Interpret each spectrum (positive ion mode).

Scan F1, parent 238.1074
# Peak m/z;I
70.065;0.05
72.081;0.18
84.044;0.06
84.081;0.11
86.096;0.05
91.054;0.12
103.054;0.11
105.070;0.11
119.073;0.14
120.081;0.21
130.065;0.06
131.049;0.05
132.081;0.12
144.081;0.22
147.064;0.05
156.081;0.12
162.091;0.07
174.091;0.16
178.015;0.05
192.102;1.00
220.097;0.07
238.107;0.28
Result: Likely formula C12H15NO4 ([M+H]+, ion C12H16NO4+). Likely class: Carboxylic acids and derivatives. Confidence 0.90. tR 41 s.
Fragment ions: 238.107 C12H16NO4+ (precursor) | 220.097 C12H14NO3+ (loss of H2O) | 192.102 C11H14NO2+ (loss of CH2O2) | 174.091 C11H12NO+ (loss of CH2O2 + H2O) | 162.091 C10H12NO+ (loss of C2H4O3) | 156.081 C11H10N+ (loss of CH6O4) | 144.081 C10H10N+ (loss of C2H6O4) | 132.081 C9H10N+ | 131.049 C9H7O+ | 130.065 C9H8N+ | 120.081 C8H10N+ | 119.073 C8H9N+• | 105.070 C8H9+ | 103.054 C8H7+ | 91.054 C7H7+ | 86.096 C5H12N+ | 84.081 C5H10N+ | 84.044 C4H6NO+ | 72.081 C4H10N+ | 70.065 C4H8N+
Ranked candidates for C12H15NO4 [M+H]+: O=CC(CO)NC(Cc1ccccc1)C(=O)O (in silico) 0.12 | other 0.88

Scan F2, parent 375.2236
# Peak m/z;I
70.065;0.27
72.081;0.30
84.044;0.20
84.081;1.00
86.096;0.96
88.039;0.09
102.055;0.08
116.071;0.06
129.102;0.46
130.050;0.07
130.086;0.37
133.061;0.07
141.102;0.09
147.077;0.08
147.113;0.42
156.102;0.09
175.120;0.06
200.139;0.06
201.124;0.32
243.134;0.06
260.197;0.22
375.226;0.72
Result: Likely formula C16H30N4O6 ([M+H]+, ion C16H31N4O6+). Likely class: Polypeptides. Confidence 0.90. tR 42 s.
Fragment ions: 375.226 C16H31N4O6+ (precursor) | 260.197 C12H26N3O3+ | 243.134 C11H19N2O4+ | 201.124 C9H17N2O3+ | 200.139 C9H18N3O2+ | 175.120 C6H15N4O2+ | 156.102 C8H14NO2+ | 147.113 C6H15N2O2+ | 147.077 C5H11N2O3+ | 141.102 C7H13N2O+ | 133.061 C4H9N2O3+ | 130.086 C6H12NO2+ | 130.050 C5H8NO3+ | 129.102 C6H13N2O+ | 116.071 C5H10NO2+ | 102.055 C4H8NO2+ | 88.039 C3H6NO2+ | 86.096 C5H12N+ | 84.081 C5H10N+ | 84.044 C4H6NO+ | 72.081 C4H10N+ | 70.065 C4H8N+
Ranked candidates for C16H30N4O6 [M+H]+: aspartylleucyllysine, CC(C)CC(NC(=O)C(N)CC(=O)O)C(=O)NC(CCCCN)C(=O)O 0.27 | aspartylisoleucyllysine, CCC(C)C(NC(=O)C(N)CC(=O)O)C(=O)NC(CCCCN)C(=O)O 0.06 | leucylaspartyllysine, CC(C)CC(N)C(=O)NC(CC(=O)O)C(=O)NC(CCCCN)C(=O)O 0.04 | other 0.63

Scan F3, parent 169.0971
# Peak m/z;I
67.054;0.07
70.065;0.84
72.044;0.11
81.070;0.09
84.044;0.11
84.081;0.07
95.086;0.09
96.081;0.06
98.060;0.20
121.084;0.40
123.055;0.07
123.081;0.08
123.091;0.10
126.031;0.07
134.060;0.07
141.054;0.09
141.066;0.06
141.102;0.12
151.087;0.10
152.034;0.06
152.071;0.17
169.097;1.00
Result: The ion is C8H13N2O2+. Confidence 0.99. tR 42 s.
Fragment ions: 169.097 C8H13N2O2+ (precursor) | 152.071 C8H10NO2+ (loss of NH3) | 151.087 C8H11N2O+ (loss of H2O) | 141.102 C7H13N2O+ (loss of CO) | 141.066 C6H9N2O2+ (loss of C2H4) | 134.060 C8H8NO+ (loss of H2O + NH3) | 123.091 C7H11N2+ (loss of CH2O2) | 123.055 C6H7N2O+ (loss of C2H6O) | 98.060 C5H8NO+ (loss of C3H5NO) | 96.081 C6H10N+ (loss of C2H3NO2) | 95.086 C7H11+ (loss of CH2N2O2) | 84.081 C5H10N+ (loss of C3H3NO2) | 84.044 C4H6NO+ (loss of C4H7NO) | 81.070 C6H9+ (loss of C2H4N2O2) | 72.044 C3H6NO+ (loss of C5H7NO) | 70.065 C4H8N+ (loss of C4H5NO2) | 67.054 C5H7+
Ranked candidates for C8H12N2O2 [M+H]+: Cyclo(-Ala-Pro), CC1N=C(O)C2CCCN2C1=O 0.48 | other 0.52

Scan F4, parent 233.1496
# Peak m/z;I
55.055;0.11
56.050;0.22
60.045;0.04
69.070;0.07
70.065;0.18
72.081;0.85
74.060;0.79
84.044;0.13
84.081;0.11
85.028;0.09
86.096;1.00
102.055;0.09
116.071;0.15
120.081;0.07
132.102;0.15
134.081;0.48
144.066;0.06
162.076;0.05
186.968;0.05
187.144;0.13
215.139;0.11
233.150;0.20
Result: Likely formula C10H20N2O4 ([M+H]+, ion C10H21N2O4+). Likely class: Carboxylic acids and derivatives. Confidence 0.97. tR 43 s.
Fragment ions: 233.150 C10H21N2O4+ (precursor) | 215.139 C10H19N2O3+ (loss of H2O) | 187.144 C9H19N2O2+ (loss of CH2O2) | 162.076 C6H12NO4+ (loss of C4H9N) | 144.066 C6H10NO3+ (loss of C4H11NO) | 134.081 C5H12NO3+ (loss of C5H9NO) | 132.102 C6H14NO2+ | 120.081 C8H10N+ | 116.071 C5H10NO2+ | 102.055 C4H8NO2+ | 86.096 C5H12N+ | 85.028 C4H5O2+ | 84.081 C5H10N+ | 84.044 C4H6NO+ | 74.060 C3H8NO+ | 72.081 C4H10N+ | 70.065 C4H8N+ | 69.070 C5H9+ | 60.045 C2H6NO+ | 56.050 C3H6N+ | 55.055 C4H7+
Ranked candidates for C10H20N2O4 [M+H]+: Thr-Ile, CCC(C)C(NC(=O)C(N)C(C)O)C(=O)O 0.30 | Threonylleucine, CC(C)CC(NC(=O)C(N)C(C)O)C(=O)O 0.07 | other 0.63

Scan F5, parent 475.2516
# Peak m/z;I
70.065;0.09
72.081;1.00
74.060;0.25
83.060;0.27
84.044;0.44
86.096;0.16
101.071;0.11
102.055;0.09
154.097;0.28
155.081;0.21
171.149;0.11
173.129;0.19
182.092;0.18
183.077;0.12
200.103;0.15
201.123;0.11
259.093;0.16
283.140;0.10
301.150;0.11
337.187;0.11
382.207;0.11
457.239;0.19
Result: Likely formula C19H34N6O8 ([M+H]+, ion C19H35N6O8+). Likely class: Carboxylic acids and derivatives. Confidence 0.99. tR 45 s.
Fragment ions: 457.239 C19H33N6O7+ (loss of H2O) | 382.207 C17H28N5O5+ (loss of C2H7NO3) | 301.150 C12H21N4O5+ | 259.093 C10H15N2O6+ | 201.123 C9H17N2O3+ | 200.103 C8H14N3O3+ | 183.077 C8H11N2O3+ | 182.092 C8H12N3O2+ | 173.129 C8H17N2O2+ | 171.149 C9H19N2O+ | 155.081 C7H11N2O2+ | 154.097 C7H12N3O+ | 102.055 C4H8NO2+ | 101.071 C4H9N2O+ | 86.096 C5H12N+ | 84.044 C4H6NO+ | 83.060 C4H7N2+ | 74.060 C3H8NO+ | 72.081 C4H10N+ | 70.065 C4H8N+
Ranked candidates for C19H34N6O8 [M+H]+: CC(NC(=O)C(N)CCC(N)=O)C(=O)NC(C(=O)NC(C(=O)NCC(=O)O)C(C)C)C(C)O 0.47 | other 0.53

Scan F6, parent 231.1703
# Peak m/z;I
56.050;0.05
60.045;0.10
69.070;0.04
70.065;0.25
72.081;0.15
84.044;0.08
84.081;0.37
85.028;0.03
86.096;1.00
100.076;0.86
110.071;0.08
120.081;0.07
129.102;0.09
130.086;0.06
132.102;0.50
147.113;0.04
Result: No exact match. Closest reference: isoleucyl-lysine, CCC(C)C(N)C(=O)NC(CCCCN)C(=O)O ([M+H]+ 260.1969), shifted by -29.0265 (-CH3N). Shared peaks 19, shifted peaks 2. Likely C11H22N2O3, observed as [M+H]+. The link is tentative. tR 45 s.
Fragment ions: 147.113 C6H15N2O2+ (loss of C5H8O) | 132.102 C6H14NO2+ (loss of C5H9NO) | 130.086 C6H12NO2+ | 129.102 C6H13N2O+ | 120.081 C8H10N+ | 100.076 C5H10NO+ | 86.096 C5H12N+ | 84.081 C5H10N+ | 84.044 C4H6NO+ | 72.081 C4H10N+ | 70.065 C4H8N+ | 69.070 C5H9+ | 56.050 C3H6N+

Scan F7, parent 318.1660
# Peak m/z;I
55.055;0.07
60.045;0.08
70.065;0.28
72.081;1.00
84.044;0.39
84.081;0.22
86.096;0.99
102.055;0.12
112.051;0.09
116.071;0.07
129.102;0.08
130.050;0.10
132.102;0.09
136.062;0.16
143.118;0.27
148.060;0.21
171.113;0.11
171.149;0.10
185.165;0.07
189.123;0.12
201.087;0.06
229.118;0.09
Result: Likely formula C13H23N3O6 ([M+H]+, ion C13H24N3O6+). Confidence 0.95. tR 45 s.
Fragment ions: 229.118 C10H17N2O4+ (loss of C3H7NO2) | 201.087 C8H13N2O4+ | 189.123 C8H17N2O3+ | 185.165 C10H21N2O+ | 171.149 C9H19N2O+ | 171.113 C8H15N2O2+ | 148.060 C5H10NO4+ | 143.118 C7H15N2O+ | 132.102 C6H14NO2+ | 130.050 C5H8NO3+ | 129.102 C6H13N2O+ | 116.071 C5H10NO2+ | 112.051 C4H6N3O+ | 102.055 C4H8NO2+ | 86.096 C5H12N+ | 84.081 C5H10N+ | 84.044 C4H6NO+ | 72.081 C4H10N+ | 70.065 C4H8N+ | 60.045 C2H6NO+ | 55.055 C4H7+
Ranked candidates for C13H23N3O6 [M+H]+: Ala-Val-Glu, CC(N)C(=O)NC(C(=O)NC(CCC(=O)O)C(=O)O)C(C)C 0.09 | Val-Ala-Glu, CC(NC(=O)C(N)C(C)C)C(=O)NC(CCC(=O)O)C(=O)O 0.07 | Gly-Ile-Glu, CCC(C)C(NC(=O)CN)C(=O)NC(CCC(=O)O)C(=O)O 0.03 | other 0.81

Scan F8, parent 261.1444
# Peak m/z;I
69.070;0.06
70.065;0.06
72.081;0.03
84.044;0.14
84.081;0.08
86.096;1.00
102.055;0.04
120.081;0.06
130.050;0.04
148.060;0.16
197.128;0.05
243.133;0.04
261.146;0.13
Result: [M+H]+ of Leu-Glu (C11H20N2O5); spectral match. CC(C)CC(N)C(=O)NC(CCC(=O)O)C(=O)O Isomers are not excluded. (Carboxylic acids and derivatives). tR 46 s.
Fragment ions: 261.146 C11H21N2O5+ (precursor) | 148.060 C5H10NO4+ | 130.050 C5H8NO3+ | 102.055 C4H8NO2+ | 86.096 C5H12N+ | 84.081 C5H10N+ | 84.044 C4H6NO+ | 72.081 C4H10N+ | 70.065 C4H8N+ | 69.070 C5H9+

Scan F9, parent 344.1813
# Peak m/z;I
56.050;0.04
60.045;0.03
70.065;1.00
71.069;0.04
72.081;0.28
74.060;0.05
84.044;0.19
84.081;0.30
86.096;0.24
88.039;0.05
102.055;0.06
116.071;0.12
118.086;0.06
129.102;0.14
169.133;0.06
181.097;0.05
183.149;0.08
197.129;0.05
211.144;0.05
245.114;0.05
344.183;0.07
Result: Likely formula C15H25N3O6 ([M+H]+, ion C15H26N3O6+). Confidence 0.98. tR 47 s.
Fragment ions: 344.183 C15H26N3O6+ (precursor) | 245.114 C10H17N2O5+ (loss of C5H9NO) | 211.144 C11H19N2O2+ | 197.129 C10H17N2O2+ | 183.149 C10H19N2O+ | 181.097 C9H13N2O2+ | 169.133 C9H17N2O+ | 129.102 C6H13N2O+ | 118.086 C5H12NO2+ | 116.071 C5H10NO2+ | 102.055 C4H8NO2+ | 88.039 C3H6NO2+ | 86.096 C5H12N+ | 84.081 C5H10N+ | 84.044 C4H6NO+ | 74.060 C3H8NO+ | 72.081 C4H10N+ | 70.065 C4H8N+ | 56.050 C3H6N+

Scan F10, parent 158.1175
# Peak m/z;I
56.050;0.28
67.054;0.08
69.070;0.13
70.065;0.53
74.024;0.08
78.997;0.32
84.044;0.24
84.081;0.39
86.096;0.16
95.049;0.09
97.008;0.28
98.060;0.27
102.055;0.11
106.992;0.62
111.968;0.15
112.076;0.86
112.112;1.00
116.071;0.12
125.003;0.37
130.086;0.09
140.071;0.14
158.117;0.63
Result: The ion is C8H16NO2+. Confidence 0.96. tR 48 s.
Fragment ions: 158.117 C8H16NO2+ (precursor) | 130.086 C6H12NO2+ (loss of C2H4) | 116.071 C5H10NO2+ (loss of C3H6) | 112.112 C7H14N+ (loss of CH2O2) | 112.076 C6H10NO+ (loss of C2H6O) | 102.055 C4H8NO2+ (loss of C4H8) | 98.060 C5H8NO+ (loss of C3H8O) | 95.049 C6H7O+ (loss of C2H9NO) | 86.096 C5H12N+ (loss of C3H4O2) | 84.081 C5H10N+ (loss of C3H6O2) | 84.044 C4H6NO+ (loss of C4H10O) | 74.024 C2H4NO2+ (loss of C6H12) | 70.065 C4H8N+ (loss of C4H8O2) | 69.070 C5H9+ (loss of C3H7NO2) | 67.054 C5H7+ (loss of C3H9NO2) | 56.050 C3H6N+

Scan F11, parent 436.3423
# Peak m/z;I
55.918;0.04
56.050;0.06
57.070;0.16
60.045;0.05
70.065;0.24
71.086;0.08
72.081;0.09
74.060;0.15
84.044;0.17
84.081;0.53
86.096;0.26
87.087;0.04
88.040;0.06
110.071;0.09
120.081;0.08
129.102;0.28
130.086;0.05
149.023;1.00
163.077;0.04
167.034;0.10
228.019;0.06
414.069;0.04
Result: The ion is C26H46NO4+. Likely class: Benzene and substituted derivatives. Confidence 0.99. tR 48 s.
Fragment ions: 167.034 C8H7O4+ | 149.023 C8H5O3+ | 71.086 C5H11+ | 57.070 C4H9+

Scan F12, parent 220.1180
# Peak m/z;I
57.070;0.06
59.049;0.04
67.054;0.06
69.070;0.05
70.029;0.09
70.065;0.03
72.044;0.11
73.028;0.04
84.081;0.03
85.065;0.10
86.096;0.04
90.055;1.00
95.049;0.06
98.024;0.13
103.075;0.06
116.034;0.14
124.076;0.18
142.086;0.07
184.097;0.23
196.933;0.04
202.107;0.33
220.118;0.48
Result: pantothenic acid, C9H17NO5, [M+H]+, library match (level 2). SMILES OCC(C)(C)C(O)C(=O)NCCC(=O)O. (Organic oxygen compounds > Organooxygen compounds). tR 50 s.
Fragment ions: 220.118 C9H18NO5+ (precursor) | 202.107 C9H16NO4+ (loss of H2O) | 184.097 C9H14NO3+ (loss of 2 H2O) | 142.086 C7H12NO2+ (loss of C2H6O3) | 124.076 C7H10NO+ (loss of C2H8O4) | 116.034 C4H6NO3+ | 103.075 C5H11O2+ | 98.024 C4H4NO2+ | 95.049 C6H7O+ | 90.055 C3H8NO2+ | 86.096 C5H12N+ | 85.065 C5H9O+ | 73.028 C3H5O2+ | 72.044 C3H6NO+ | 70.029 C3H4NO+ | 69.070 C5H9+ | 67.054 C5H7+ | 59.049 C3H7O+ | 57.070 C4H9+

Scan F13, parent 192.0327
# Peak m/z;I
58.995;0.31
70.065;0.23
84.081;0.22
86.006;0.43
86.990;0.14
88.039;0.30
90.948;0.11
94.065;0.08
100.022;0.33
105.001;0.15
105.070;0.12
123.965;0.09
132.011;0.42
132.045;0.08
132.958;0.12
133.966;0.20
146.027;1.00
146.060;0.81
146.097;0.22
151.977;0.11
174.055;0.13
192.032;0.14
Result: Likely formula C6H9NO4S ([M+H]+, ion C6H10NO4S+). Likely class: Carboxylic acids and derivatives. Confidence 0.93. tR 52 s.
Fragment ions: 192.032 C6H10NO4S+ (precursor) | 146.027 C5H8NO2S+ (loss of CH2O2) | 132.958 C3HO4S+ (loss of C3H9N) | 132.011 C4H6NO2S+ (loss of C2H4O2) | 105.001 C3H5O2S+ (loss of C3H5NO2) | 100.022 C4H6NS+ (loss of C2H4O4) | 94.065 C6H8N+ (loss of H2O4S) | 88.039 C3H6NO2+ | 86.990 C3H3OS+ | 86.006 C3H4NS+ | 84.081 C5H10N+ | 70.065 C4H8N+ | 58.995 C2H3S+
Ranked candidates for C6H9NO4S [M+H]+: 2-(carboxymethyl)-1,3-thiazolidine-4-carboxylic acid, O=C(O)CC1NC(C(=O)O)CS1 0.39 | 2-methyl-1,3-thiazolidine-2,4-dicarboxylic acid, CC1(C(=O)O)NC(C(=O)O)CS1 0.20 | thiomorpholine-3,5-dicarboxylic acid, O=C(O)C1CSCC(C(=O)O)N1 0.06 | other 0.35

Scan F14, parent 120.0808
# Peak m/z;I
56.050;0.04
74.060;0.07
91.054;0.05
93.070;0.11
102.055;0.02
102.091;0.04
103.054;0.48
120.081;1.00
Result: The ion is C8H10N+. Confidence 1.00. tR 54 s.
Fragment ions: 120.081 C8H10N+ (precursor) | 103.054 C8H7+ (loss of NH3) | 93.070 C7H9+ (loss of HCN) | 91.054 C7H7+ (loss of CH3N) | 56.050 C3H6N+ (loss of C5H4)

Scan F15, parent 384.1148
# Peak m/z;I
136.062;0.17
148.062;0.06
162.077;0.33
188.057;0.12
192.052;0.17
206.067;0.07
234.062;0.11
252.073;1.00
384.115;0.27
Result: [M+H]+ of S-N6-succinyladenosine (C14H17N5O8); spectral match. C(O)C1OC(n2cnc3c(NC(CC(=O)O)C(=O)O)ncnc32)C(O)C1O. (Purine nucleosides). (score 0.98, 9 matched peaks). tR 58 s.
Fragment ions: 384.115 C14H18N5O8+ (precursor) | 252.073 C9H10N5O4+ | 234.062 C9H8N5O3+ | 206.067 C8H8N5O2+ | 192.052 C7H6N5O2+ | 188.057 C8H6N5O+ | 162.077 C7H8N5+ | 148.062 C6H6N5+ | 136.062 C5H6N5+ protonated adenine

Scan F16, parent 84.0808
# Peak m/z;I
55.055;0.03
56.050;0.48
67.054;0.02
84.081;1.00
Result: The ion is C5H10N+. Confidence 1.00. tR 58 s.
Fragment ions: 84.081 C5H10N+ (precursor) | 56.050 C3H6N+ (loss of C2H4) | 55.055 C4H7+ (loss of CH3N)

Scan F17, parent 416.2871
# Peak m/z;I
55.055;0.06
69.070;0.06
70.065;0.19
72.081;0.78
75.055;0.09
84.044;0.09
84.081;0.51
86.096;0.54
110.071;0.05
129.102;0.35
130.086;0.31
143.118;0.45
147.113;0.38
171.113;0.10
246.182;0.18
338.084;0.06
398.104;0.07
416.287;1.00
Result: Likely formula C19H37N5O5 ([M+H]+, ion C19H38N5O5+). Likely class: Polypeptides. Confidence 0.96. tR 59 s.
Fragment ions: 416.287 C19H38N5O5+ (precursor) | 246.182 C11H24N3O3+ | 171.113 C8H15N2O2+ | 147.113 C6H15N2O2+ | 143.118 C7H15N2O+ | 130.086 C6H12NO2+ | 129.102 C6H13N2O+ | 110.071 C5H8N3+ | 86.096 C5H12N+ | 84.081 C5H10N+ | 84.044 C4H6NO+ | 75.055 C2H7N2O+ | 72.081 C4H10N+ | 70.065 C4H8N+ | 69.070 C5H9+ | 55.055 C4H7+

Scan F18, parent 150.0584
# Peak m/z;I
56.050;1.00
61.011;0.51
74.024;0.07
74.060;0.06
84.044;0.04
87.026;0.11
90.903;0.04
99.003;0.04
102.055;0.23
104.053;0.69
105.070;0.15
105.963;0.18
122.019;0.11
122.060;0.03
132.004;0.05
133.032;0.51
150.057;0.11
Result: Methionine, C5H11NO2S, [M+H]+, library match (level 2). SMILES CSCCC(N)C(=O)O Regioisomers cannot be ruled out by MS2. Compound class: Organic acids and derivatives > Carboxylic acids and derivatives. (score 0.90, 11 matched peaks). tR 60 s.
Fragment ions: 150.057 C5H12NO2S+ (precursor) | 133.032 C5H9O2S+ (loss of NH3) | 104.053 C4H10NS+ (loss of CH2O2) | 102.055 C4H8NO2+ (loss of CH4S) | 87.026 C4H7S+ (loss of CH5NO2) | 84.044 C4H6NO+ (loss of CH6OS) | 74.060 C3H8NO+ (loss of C2H4OS) | 74.024 C2H4NO2+ (loss of C3H8S) | 61.011 C2H5S+ (loss of C3H7NO2) | 56.050 C3H6N+ (loss of C2H6O2S)

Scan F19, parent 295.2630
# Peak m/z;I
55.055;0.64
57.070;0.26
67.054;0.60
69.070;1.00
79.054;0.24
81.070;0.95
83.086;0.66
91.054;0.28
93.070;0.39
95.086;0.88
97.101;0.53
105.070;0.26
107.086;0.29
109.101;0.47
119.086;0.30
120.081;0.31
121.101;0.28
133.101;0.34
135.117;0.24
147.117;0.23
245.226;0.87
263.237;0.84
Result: No confident match or formula. tR 61 s.

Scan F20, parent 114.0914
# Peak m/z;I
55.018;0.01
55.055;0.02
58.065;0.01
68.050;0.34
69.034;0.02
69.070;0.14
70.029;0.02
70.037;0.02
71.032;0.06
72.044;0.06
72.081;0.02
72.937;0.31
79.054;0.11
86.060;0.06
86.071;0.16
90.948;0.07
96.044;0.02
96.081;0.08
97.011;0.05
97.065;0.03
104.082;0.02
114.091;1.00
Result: The ion is C6H12NO+. May be an in-source fragment. Confidence 1.00. tR 62 s.
Fragment ions: 114.091 C6H12NO+ (precursor) | 97.065 C6H9O+ (loss of NH3) | 96.081 C6H10N+ (loss of H2O) | 86.060 C4H8NO+ (loss of C2H4) | 79.054 C6H7+ (loss of H2O + NH3) | 72.081 C4H10N+ (loss of C2H2O) | 72.044 C3H6NO+ (loss of C3H6) | 70.029 C3H4NO+ (loss of C3H8) | 69.070 C5H9+ (loss of CH3NO) | 69.034 C4H5O+ (loss of C2H7N) | 68.050 C4H6N+ (loss of C2H6O) | 58.065 C3H8N+ (loss of C3H4O) | 55.055 C4H7+ (loss of C2H5NO)

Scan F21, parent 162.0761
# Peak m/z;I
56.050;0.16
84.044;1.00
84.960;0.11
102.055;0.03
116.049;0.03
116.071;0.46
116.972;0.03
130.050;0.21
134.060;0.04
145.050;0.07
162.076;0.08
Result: Putatively Glutamic acid gamma methyl ester (C6H11NO4, [M+H]+): COC(=O)CCC(N)C(=O)O A positional isomer or stereoisomer could give the same spectrum. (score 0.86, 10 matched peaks). tR 62 s.
Fragment ions: 162.076 C6H12NO4+ (precursor) | 145.050 C6H9O4+ (loss of NH3) | 130.050 C5H8NO3+ (loss of CH4O) | 116.071 C5H10NO2+ (loss of CH2O2) | 102.055 C4H8NO2+ (loss of C2H4O2) | 84.044 C4H6NO+ (loss of C2H6O3) | 56.050 C3H6N+

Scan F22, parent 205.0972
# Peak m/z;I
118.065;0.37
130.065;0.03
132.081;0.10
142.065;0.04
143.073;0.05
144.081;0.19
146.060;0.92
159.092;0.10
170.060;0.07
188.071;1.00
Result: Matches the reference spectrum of Tryptophan. Formula C11H12N2O2, ion [M+H]+, structure NC(Cc1c[nH]c2ccccc12)C(=O)O. Regioisomers cannot be ruled out by MS2. Class: Organoheterocyclic compounds / Indoles and derivatives. tR 63 s.
Fragment ions: 188.071 C11H10NO2+ (loss of NH3) | 170.060 C11H8NO+ (loss of H2O + NH3) | 159.092 C10H11N2+ tryptophan immonium | 146.060 C9H8NO+ (loss of C2H5NO) | 144.081 C10H10N+ (loss of CH3NO2) | 142.065 C10H8N+ (loss of CH5NO2) | 132.081 C9H10N+ (loss of C2H3NO2) | 130.065 C9H8N+ indolylmethyl (quinolinium) | 118.065 C8H8N+ (loss of C3H5NO2)

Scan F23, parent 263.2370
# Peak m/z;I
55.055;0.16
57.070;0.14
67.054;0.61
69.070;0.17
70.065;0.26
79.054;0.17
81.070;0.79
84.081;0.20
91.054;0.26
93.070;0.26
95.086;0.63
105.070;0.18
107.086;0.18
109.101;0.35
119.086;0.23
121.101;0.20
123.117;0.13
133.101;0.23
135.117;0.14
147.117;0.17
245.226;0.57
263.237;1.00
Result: Formula only (level 4): ion C18H31O+; adduct uncertain. May be an in-source fragment of F19. tR 64 s.
Fragment ions: 263.237 C18H31O+ (precursor) | 245.226 C18H29+ (loss of H2O) | 147.117 C11H15+ | 135.117 C10H15+ | 133.101 C10H13+ | 123.117 C9H15+ | 121.101 C9H13+ | 119.086 C9H11+ | 109.101 C8H13+ | 107.086 C8H11+ | 105.070 C8H9+ | 95.086 C7H11+ | 93.070 C7H9+ | 91.054 C7H7+ | 81.070 C6H9+ | 79.054 C6H7+ | 69.070 C5H9+ | 67.054 C5H7+ | 57.070 C4H9+ | 55.055 C4H7+

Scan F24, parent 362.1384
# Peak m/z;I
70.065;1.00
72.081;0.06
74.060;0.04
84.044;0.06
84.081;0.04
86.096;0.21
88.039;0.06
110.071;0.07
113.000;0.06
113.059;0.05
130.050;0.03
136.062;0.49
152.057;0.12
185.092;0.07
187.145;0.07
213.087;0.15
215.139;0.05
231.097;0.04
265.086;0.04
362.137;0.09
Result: Likely formula C14H23N3O6S ([M+H]+, ion C14H24N3O6S+). Confidence 0.97. tR 65 s.
Fragment ions: 362.137 C14H24N3O6S+ (precursor) | 231.097 C9H15N2O5+ | 215.139 C10H19N2O3+ | 213.087 C9H13N2O4+ | 187.145 C9H19N2O2+ | 185.092 C8H13N2O3+ | 113.059 C6H9O2+ | 110.071 C5H8N3+ | 88.039 C3H6NO2+ | 86.096 C5H12N+ | 84.044 C4H6NO+ | 72.081 C4H10N+ | 70.065 C4H8N+
Ranked candidates for C14H23N3O6S [M+H]+: Pro-Asp-Met, CSCCC(NC(=O)C(CC(=O)O)NC(=O)C1CCCN1)C(=O)O 0.50 | other 0.50

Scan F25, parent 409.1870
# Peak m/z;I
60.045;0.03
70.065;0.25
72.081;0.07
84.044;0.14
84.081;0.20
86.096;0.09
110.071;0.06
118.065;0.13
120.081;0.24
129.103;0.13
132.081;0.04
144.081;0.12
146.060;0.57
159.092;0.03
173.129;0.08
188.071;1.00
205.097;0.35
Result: The ion is C22H25N4O4+. Likely class: Indoles and derivatives. Confidence 1.00. tR 68 s.
Fragment ions: 205.097 C11H13N2O2+ | 188.071 C11H10NO2+ | 173.129 C8H17N2O2+ | 146.060 C9H8NO+ | 144.081 C10H10N+ | 129.103 C6H13N2O+ | 120.081 C8H10N+ | 118.065 C8H8N+ | 110.071 C5H8N3+ | 86.096 C5H12N+ | 84.081 C5H10N+ | 84.044 C4H6NO+ | 72.081 C4H10N+ | 70.065 C4H8N+
Ranked candidates for C11H12N2O2 [2M+H]+: Tryptophan, NC(Cc1c[nH]c2ccccc12)C(=O)O 0.30 | other 0.70

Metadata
Organism: Mus musculus
Instrument: Q Exactive
Health: Chagas disease
Method: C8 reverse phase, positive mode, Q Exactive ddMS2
Time: 12 days post infection
Treatment: Trypanosoma cruzi infection
Setting: ileum
Distance from anus: 10 cm
Material: small intestine tissue
Study: Mice GIMap Small-Intestine Positive
MassIVE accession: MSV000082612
